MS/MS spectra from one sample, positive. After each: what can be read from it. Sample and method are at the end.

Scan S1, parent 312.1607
mz 57.0703 abund 0.404 <C4H9+>, mz 60.0448 abund 1.000 <C2H6NO+>, mz 67.0544 abund 0.129 <C5H7+>, mz 69.0701 abund 0.262 <C5H9+>, mz 71.0860 abund 0.206 <C5H11+>, mz 80.9478 abund 0.129, mz 81.0700 abund 0.154 <C6H9+>, mz 83.0859 abund 0.170 <C6H11+>, mz 84.0891 abund 0.161, mz 85.1013 abund 0.283 <C6H13+>, mz 95.0859 abund 0.317 <C7H11+>, mz 109.1016 abund 0.175 <C8H13+>, mz 112.0762 abund 0.170 <C6H10NO+>, mz 145.0663 abund 0.135, mz 148.9712 abund 0.109, mz 149.0596 abund 0.149 <C9H9O2+ (loss of C10H13NO)>, mz 149.1339 abund 0.151 <C11H17+ (loss of C8H5NO3)>, mz 154.0163 abund 0.130, mz 174.1643 abund 0.136, mz 227.0734 abund 0.163, mz 312.1611 abund 0.197 <C19H22NO3+ (precursor)>
Annotation?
Composition C19H22NO3+; not identified further. Eluted at 951 s.

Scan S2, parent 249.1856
mz 59.0495 abund 0.087 <C3H7O+ (loss of C13H18O)>, mz 69.0701 abund 0.131 <C5H9+ (loss of C11H16O2)>, mz 81.0701 abund 0.068 <C6H9+ (loss of C10H16O2)>, mz 83.0606 abund 0.481, mz 95.0857 abund 0.113 <C7H11+ (loss of C9H14O2)>, mz 96.0684 abund 0.484, mz 99.0443 abund 0.173 <C5H7O2+ (loss of C11H18)>, mz 107.0860 abund 0.074 <C8H11+ (loss of C8H14O2)>, mz 109.1015 abund 0.127 <C8H13+ (loss of C8H12O2)>, mz 119.0858 abund 0.137 <C9H11+ (loss of C7H14O2)>, mz 121.0652 abund 0.094 <C8H9O+ (loss of C8H16O)>, mz 121.1016 abund 0.080 <C9H13+ (loss of C7H12O2)>, mz 123.0920 abund 0.161, mz 123.1173 abund 0.097 <C9H15+ (loss of C7H10O2)>, mz 133.1015 abund 0.153 <C10H13+ (loss of C6H12O2)>, mz 135.0813 abund 0.065 <C9H11O+ (loss of C7H14O)>, mz 135.1171 abund 0.157 <C10H15+ (loss of C6H10O2)>, mz 137.0964 abund 0.070 <C9H13O+ (loss of C7H12O)>, mz 147.1172 abund 0.116 <C11H15+ (loss of C5H10O2)>, mz 149.0603 abund 0.107 <C9H9O2+ (loss of C7H16)>, mz 151.1118 abund 0.086 <C10H15O+ (loss of C6H10O)>, mz 161.0964 abund 0.175 <C11H13O+ (loss of C5H12O)>, mz 161.1331 abund 0.060 <C12H17+ (loss of C4H8O2)>, mz 163.1485 abund 0.068 <C12H19+ (loss of C4H6O2)>, mz 171.1175 abund 0.082 <C13H15+ (loss of C3H10O2)>, mz 173.1329 abund 0.132 <C13H17+ (loss of C3H8O2)>, mz 175.1488 abund 0.088 <C13H19+ (loss of C3H6O2)>, mz 187.1492 abund 0.071 <C14H19+ (loss of C2H6O2)>, mz 189.1644 abund 0.228 <C14H21+ (loss of C2H4O2)>, mz 191.1436 abund 0.076 <C13H19O+ (loss of C3H6O)>, mz 193.1225 abund 0.070 <C12H17O2+ (loss of C4H8)>, mz 203.1797 abund 0.089 <C15H23+ (loss of CH2O2)>, mz 207.1749 abund 0.937 <C14H23O+ (loss of C2H2O)>, mz 213.1639 abund 0.107 <C16H21+ (loss of 2 H2O)>, mz 231.1747 abund 0.243 <C16H23O+ (loss of H2O)>, mz 249.1850 abund 1.000 <C16H25O2+ (precursor)>
Best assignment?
Composition C16H25O2+; not identified further. Eluted at 954 s.

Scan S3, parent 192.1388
mz 52.0773 abund 0.040, mz 58.0654 abund 0.132 <C3H8N+ (loss of C9H10O)>, mz 71.9268 abund 0.043, mz 84.0811 abund 0.089 <C5H10N+ (loss of C7H8O)>, mz 88.0761 abund 0.067 <C4H10NO+ (loss of C8H8)>, mz 94.0653 abund 0.047 <C6H8N+ (loss of C6H10O)>, mz 96.9953 abund 0.055, mz 105.0701 abund 0.065 <C8H9+ (loss of C4H9NO)>, mz 119.0498 abund 0.088 <C8H7O+ (loss of C4H11N)>, mz 128.0531 abund 0.377, mz 132.0188 abund 0.049, mz 132.0810 abund 0.054 <C9H10N+ (loss of C3H8O)>, mz 133.0651 abund 0.565 <C9H9O+ (loss of C3H9N)>, mz 159.0486 abund 0.053, mz 160.0254 abund 0.090, mz 160.0503 abund 0.216, mz 178.0609 abund 0.231, mz 192.1383 abund 1.000 <C12H18NO+ (precursor)>
Which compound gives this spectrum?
Composition C12H18NO+; not identified further. Eluted at 943 s.

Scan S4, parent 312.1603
mz 57.0703 abund 0.583 <C4H9+>, mz 60.0448 abund 1.000 <C2H6NO+>, mz 60.0813 abund 0.166 <C3H10N+>, mz 67.0544 abund 0.169 <C5H7+>, mz 69.0700 abund 0.244 <C5H9+>, mz 71.0857 abund 0.273 <C5H11+>, mz 74.0598 abund 0.142 <C3H8NO+>, mz 81.0702 abund 0.206 <C6H9+>, mz 83.8647 abund 0.107, mz 85.1014 abund 0.150 <C6H13+>, mz 95.0856 abund 0.214 <C7H11+>, mz 105.0339 abund 0.125 <C7H5O+>, mz 105.0698 abund 0.103 <C8H9+>, mz 107.0856 abund 0.190 <C8H11+>, mz 108.9926 abund 0.115, mz 109.1016 abund 0.189 <C8H13+>, mz 112.0761 abund 0.320 <C6H10NO+>, mz 121.1014 abund 0.137 <C9H13+ (loss of C10H9NO3)>, mz 130.1566 abund 0.144, mz 140.1156 abund 0.140, mz 145.0658 abund 0.204 <C10H9O+ (loss of C9H13NO2)>, mz 149.0602 abund 0.115 <C9H9O2+ (loss of C10H13NO)>, mz 190.1237 abund 0.192 <C12H16NO+ (loss of C7H6O2)>, mz 221.1254 abund 0.121, mz 294.2170 abund 0.168, mz 312.1595 abund 0.477 <C19H22NO3+ (precursor)>
Identity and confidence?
Composition C19H22NO3+; not identified further. Eluted at 947 s.

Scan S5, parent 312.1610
mz 54.9452 abund 0.103, mz 57.0701 abund 0.348 <C4H9+>, mz 60.0447 abund 1.000 <C2H6NO+>, mz 60.0813 abund 0.150 <C3H10N+>, mz 67.0544 abund 0.134 <C5H7+>, mz 71.0857 abund 0.431 <C5H11+>, mz 79.0543 abund 0.209 <C6H7+>, mz 80.9479 abund 0.201, mz 85.1013 abund 0.212 <C6H13+>, mz 95.0858 abund 0.326 <C7H11+>, mz 103.9062 abund 0.145, mz 107.0493 abund 0.196 <C7H7O+>, mz 121.1019 abund 0.149 <C9H13+ (loss of C10H9NO3)>, mz 145.0647 abund 0.220 <C10H9O+ (loss of C9H13NO2)>, mz 167.1079 abund 0.138 <C10H15O2+ (loss of C9H7NO)>, mz 312.1609 abund 0.169 <C19H22NO3+ (precursor)>
Best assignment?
Composition C19H22NO3+; not identified further. Eluted at 944 s.

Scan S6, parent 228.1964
mz 55.0545 abund 0.167 <C4H7+ (loss of C9H19NO2)>, mz 57.0337 abund 0.072 <C3H5O+ (loss of C10H21NO)>, mz 57.0701 abund 0.076 <C4H9+ (loss of C9H17NO2)>, mz 58.0655 abund 0.480, mz 67.0545 abund 0.289 <C5H7+ (loss of C8H19NO2)>, mz 69.0702 abund 0.251 <C5H9+ (loss of C8H17NO2)>, mz 71.0857 abund 0.072 <C5H11+ (loss of C8H15NO2)>, mz 79.0545 abund 0.087 <C6H7+ (loss of C7H19NO2)>, mz 81.0702 abund 0.417 <C6H9+ (loss of C7H17NO2)>, mz 83.0858 abund 0.475 <C6H11+ (loss of C7H15NO2)>, mz 85.0649 abund 0.091 <C5H9O+ (loss of C8H17NO)>, mz 88.0757 abund 0.160, mz 91.0545 abund 0.170 <C7H7+ (loss of C6H19NO2)>, mz 92.0578 abund 0.091, mz 93.0701 abund 0.191 <C7H9+ (loss of C6H17NO2)>, mz 95.0858 abund 1.000 <C7H11+ (loss of C6H15NO2)>, mz 97.0649 abund 0.117 <C6H9O+ (loss of C7H17NO)>, mz 97.1015 abund 0.287 <C7H13+ (loss of C6H13NO2)>, mz 107.0857 abund 0.100 <C8H11+ (loss of C5H15NO2)>, mz 109.1016 abund 0.599 <C8H13+ (loss of C5H13NO2)>, mz 111.0803 abund 0.073 <C7H11O+ (loss of C6H15NO)>, mz 118.0867 abund 0.069, mz 119.0858 abund 0.102 <C9H11+ (loss of C4H15NO2)>, mz 123.1169 abund 0.086 <C9H15+ (loss of C4H11NO2)>, mz 126.0554 abund 0.100, mz 133.1013 abund 0.165 <C10H13+ (loss of C3H13NO2)>, mz 136.1208 abund 0.085, mz 147.1172 abund 0.072 <C11H15+ (loss of C2H11NO2)>, mz 149.0598 abund 0.246, mz 150.1362 abund 0.074, mz 175.1488 abund 0.265 <C13H19+ (loss of 2 H2O + NH3)>, mz 193.1589 abund 0.091 <C13H21O+ (loss of H2O + NH3)>, mz 196.0974 abund 0.080, mz 196.1341 abund 0.096, mz 196.1704 abund 0.143 <C12H22NO+ (loss of CH4O)>, mz 228.1969 abund 0.086 <C13H26NO2+ (precursor)>
Annotation?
Composition C13H26NO2+; not identified further. Eluted at 944 s.

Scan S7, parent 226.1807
mz 55.0546 abund 0.154 <C4H7+ (loss of C9H17NO2)>, mz 57.0702 abund 0.103 <C4H9+ (loss of C9H15NO2)>, mz 58.0656 abund 0.307 <C3H8N+ (loss of C10H16O2)>, mz 67.0546 abund 0.310 <C5H7+ (loss of C8H17NO2)>, mz 69.0702 abund 0.194 <C5H9+ (loss of C8H15NO2)>, mz 71.0494 abund 0.068 <C4H7O+ (loss of C9H17NO)>, mz 71.0858 abund 0.087 <C5H11+ (loss of C8H13NO2)>, mz 79.0543 abund 0.055 <C6H7+ (loss of C7H17NO2)>, mz 81.0702 abund 0.400 <C6H9+ (loss of C7H15NO2)>, mz 83.0858 abund 0.326 <C6H11+ (loss of C7H13NO2)>, mz 88.0759 abund 0.109 <C4H10NO+ (loss of C9H14O)>, mz 91.0546 abund 0.091 <C7H7+ (loss of C6H17NO2)>, mz 92.0579 abund 0.073, mz 93.0702 abund 0.158 <C7H9+ (loss of C6H15NO2)>, mz 95.0858 abund 1.000 <C7H11+ (loss of C6H13NO2)>, mz 97.0651 abund 0.064 <C6H9O+ (loss of C7H15NO)>, mz 97.1015 abund 0.262 <C7H13+ (loss of C6H11NO2)>, mz 100.1125 abund 0.056 <C6H14N+ (loss of C7H10O2)>, mz 102.0916 abund 0.063 <C5H12NO+ (loss of C8H12O)>, mz 107.0858 abund 0.093 <C8H11+ (loss of C5H13NO2)>, mz 109.1015 abund 0.557 <C8H13+ (loss of C5H11NO2)>, mz 111.0809 abund 0.058 <C7H11O+ (loss of C6H13NO)>, mz 118.0867 abund 0.057 <C5H12NO2+ (loss of C8H12)>, mz 119.0860 abund 0.103 <C9H11+ (loss of C4H13NO2)>, mz 121.0648 abund 0.053 <C8H9O+ (loss of C5H15NO)>, mz 123.0809 abund 0.099 <C8H11O+ (loss of C5H13NO)>, mz 123.1174 abund 0.099 <C9H15+ (loss of C4H9NO2)>, mz 126.0555 abund 0.063 <C6H8NO2+ (loss of C7H16)>, mz 133.1018 abund 0.148 <C10H13+ (loss of C3H11NO2)>, mz 135.1171 abund 0.052 <C10H15+ (loss of C3H9NO2)>, mz 147.1175 abund 0.073 <C11H15+ (loss of C2H9NO2)>, mz 149.0603 abund 0.190, mz 149.1324 abund 0.069 <C11H17+ (loss of C2H7NO2)>, mz 151.1483 abund 0.079 <C11H19+ (loss of C2H5NO2)>, mz 175.1487 abund 0.260, mz 196.1703 abund 0.051 <C12H22NO+ (loss of CH2O)>
Identity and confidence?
Composition C13H24NO2+; not identified further. Eluted at 948 s.

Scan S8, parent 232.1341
mz 69.0701 abund 0.022, mz 81.0700 abund 0.028 <C6H9+ (loss of C8H9NO2)>, mz 95.0856 abund 0.041 <C7H11+ (loss of C7H7NO2)>, mz 144.1013 abund 0.031, mz 147.1178 abund 0.026 <C11H15+ (loss of C3H3NO2)>, mz 156.0105 abund 0.026, mz 174.1281 abund 0.130 <C12H16N+ (loss of C2H2O2)>, mz 188.0715 abund 0.071 <C11H10NO2+ (loss of C3H8)>, mz 203.0948 abund 0.578 <C12H13NO2+•>, mz 204.1025 abund 0.281 <C12H14NO2+ (loss of C2H4)>, mz 226.2764 abund 0.033, mz 226.8971 abund 0.024, mz 232.1338 abund 1.000 <C14H18NO2+ (precursor)>
Which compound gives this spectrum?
Likely formula C14H17NO2 ([M+H]+, ion C14H18NO2+). Eluted at 941 s.
Ranked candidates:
- 7-Diethylamino-4-methylcoumarin, CCN(CC)c1ccc2c(C)cc(=O)oc2c1 as [M+H]+: 0.30
- CCCN1CCOC2c3cc(O)ccc3OCC21 as [M+H-H2O]+: 0.05
- something else: 0.65

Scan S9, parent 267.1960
mz 55.0545 abund 0.301 <C4H7+>, mz 57.0702 abund 0.323 <C4H9+>, mz 59.0495 abund 0.308 <C3H7O+>, mz 67.0544 abund 0.253 <C5H7+>, mz 69.0701 abund 0.281 <C5H9+ (loss of C11H18O3)>, mz 71.0494 abund 0.274 <C4H7O+ (loss of C12H20O2)>, mz 71.0855 abund 0.292 <C5H11+ (loss of C11H16O3)>, mz 80.9482 abund 0.977, mz 81.0700 abund 0.782 <C6H9+ (loss of C10H18O3)>, mz 82.9452 abund 0.327, mz 83.0858 abund 0.368 <C6H11+ (loss of C10H16O3)>, mz 85.0652 abund 0.410 <C5H9O+ (loss of C11H18O2)>, mz 91.0544 abund 0.268 <C7H7+ (loss of C9H20O3)>, mz 93.0702 abund 0.535 <C7H9+ (loss of C9H18O3)>, mz 95.0856 abund 1.000 <C7H11+ (loss of C9H16O3)>, mz 97.1012 abund 0.318 <C7H13+ (loss of C9H14O3)>, mz 98.9845 abund 0.558, mz 105.0705 abund 0.287 <C8H9+ (loss of C8H18O3)>, mz 107.0856 abund 0.493 <C8H11+ (loss of C8H16O3)>, mz 109.1017 abund 0.939 <C8H13+ (loss of C8H14O3)>, mz 119.0857 abund 0.275 <C9H11+ (loss of C7H16O3)>, mz 121.1013 abund 0.651 <C9H13+ (loss of C7H14O3)>, mz 123.0806 abund 0.261 <C8H11O+ (loss of C8H16O2)>, mz 133.1015 abund 0.459 <C10H13+ (loss of C6H14O3)>, mz 137.0966 abund 0.289 <C9H13O+ (loss of C7H14O2)>, mz 147.1174 abund 0.431 <C11H15+ (loss of C5H12O3)>, mz 151.1125 abund 0.256 <C10H15O+ (loss of C6H12O2)>, mz 165.0918 abund 0.254 <C10H13O2+ (loss of C6H14O)>, mz 168.0901 abund 0.312, mz 189.1637 abund 0.273 <C14H21+ (loss of C2H6O3)>, mz 193.1056 abund 0.625, mz 193.1235 abund 0.675 <C12H17O2+ (loss of C4H10O)>, mz 207.1213 abund 0.487, mz 221.1907 abund 0.594 <C15H25O+ (loss of CH2O2)>, mz 249.0925 abund 0.328, mz 249.1847 abund 0.323 <C16H25O2+ (loss of H2O)>
Best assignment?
Likely formula C16H26O3 ([M+H]+, ion C16H27O3+). Eluted at 942 s.

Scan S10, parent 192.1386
mz 58.0655 abund 0.129 <C3H8N+ (loss of C9H10O)>, mz 69.0703 abund 0.051 <C5H9+ (loss of C7H9NO)>, mz 81.0702 abund 0.049 <C6H9+ (loss of C6H9NO)>, mz 84.0812 abund 0.060 <C5H10N+ (loss of C7H8O)>, mz 91.0547 abund 0.042 <C7H7+ (loss of C5H11NO)>, mz 96.9955 abund 0.069, mz 105.0704 abund 0.069 <C8H9+ (loss of C4H9NO)>, mz 109.9287 abund 0.049, mz 110.0605 abund 0.075 <C6H8NO+ (loss of C6H10)>, mz 119.0497 abund 0.074 <C8H7O+ (loss of C4H11N)>, mz 128.0535 abund 0.316, mz 131.0166 abund 0.059, mz 133.0652 abund 0.540 <C9H9O+ (loss of C3H9N)>, mz 160.0265 abund 0.090, mz 160.0498 abund 0.162, mz 174.1279 abund 0.049 <C12H16N+ (loss of H2O)>, mz 178.0592 abund 0.233, mz 192.1382 abund 1.000 <C12H18NO+ (precursor)>
Annotation?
Composition C12H18NO+; not identified further. Eluted at 947 s.

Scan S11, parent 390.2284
mz 57.0704 abund 0.048 <C4H9+>, mz 62.0603 abund 0.069, mz 80.9482 abund 0.205, mz 81.0703 abund 0.062 <C6H9+>, mz 82.9453 abund 0.100, mz 102.0915 abund 0.102, mz 107.0497 abund 0.084 <C7H7O+>, mz 135.0807 abund 0.552 <C9H11O+>, mz 161.0966 abund 0.071 <C11H13O+>, mz 168.8676 abund 0.040, mz 169.1189 abund 0.055, mz 191.1072 abund 1.000 <C12H15O2+ (loss of C10H17NO3)>, mz 223.1340 abund 0.111 <C13H19O3+ (loss of C9H13NO2)>, mz 271.2052 abund 0.058, mz 311.2917 abund 0.054
Which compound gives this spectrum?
Likely formula C22H28O5 ([M+NH4]+, ion C22H32NO5+). Likely class: Benzene and substituted derivatives. Eluted at 961 s.
Ranked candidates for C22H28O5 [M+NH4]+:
- COCC(O)COc1ccc(C(C)(C)c2ccc(OCC3CO3)cc2)cc1: 0.46
- COC(CO)COc1ccc(C(C)(C)c2ccc(OCC3CO3)cc2)cc1: 0.10
- something else: 0.44

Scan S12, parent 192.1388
mz 56.9803 abund 0.041, mz 58.0655 abund 0.161 <C3H8N+ (loss of C9H10O)>, mz 71.9168 abund 0.053, mz 84.0809 abund 0.062 <C5H10N+ (loss of C7H8O)>, mz 91.0546 abund 0.071 <C7H7+ (loss of C5H11NO)>, mz 105.0703 abund 0.125 <C8H9+ (loss of C4H9NO)>, mz 119.0498 abund 0.124 <C8H7O+ (loss of C4H11N)>, mz 127.9508 abund 0.054, mz 128.0533 abund 0.374, mz 133.0652 abund 0.717 <C9H9O+ (loss of C3H9N)>, mz 159.8496 abund 0.054, mz 160.0255 abund 0.114, mz 160.0502 abund 0.285, mz 174.1367 abund 0.059, mz 177.0578 abund 0.058, mz 178.0600 abund 0.248, mz 192.1376 abund 1.000 <C12H18NO+ (precursor)>
What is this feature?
Composition C12H18NO+; not identified further. Eluted at 953 s.

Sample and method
Mass spectrometer: Q Exactive
Preparation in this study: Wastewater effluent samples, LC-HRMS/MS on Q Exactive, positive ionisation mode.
Material: wastewater effluent
Method: positive mode LC-MS/MS Q Exactive
Data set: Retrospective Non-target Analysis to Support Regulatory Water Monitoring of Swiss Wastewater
Keywords: wastewater, wastewater effluent
MassIVE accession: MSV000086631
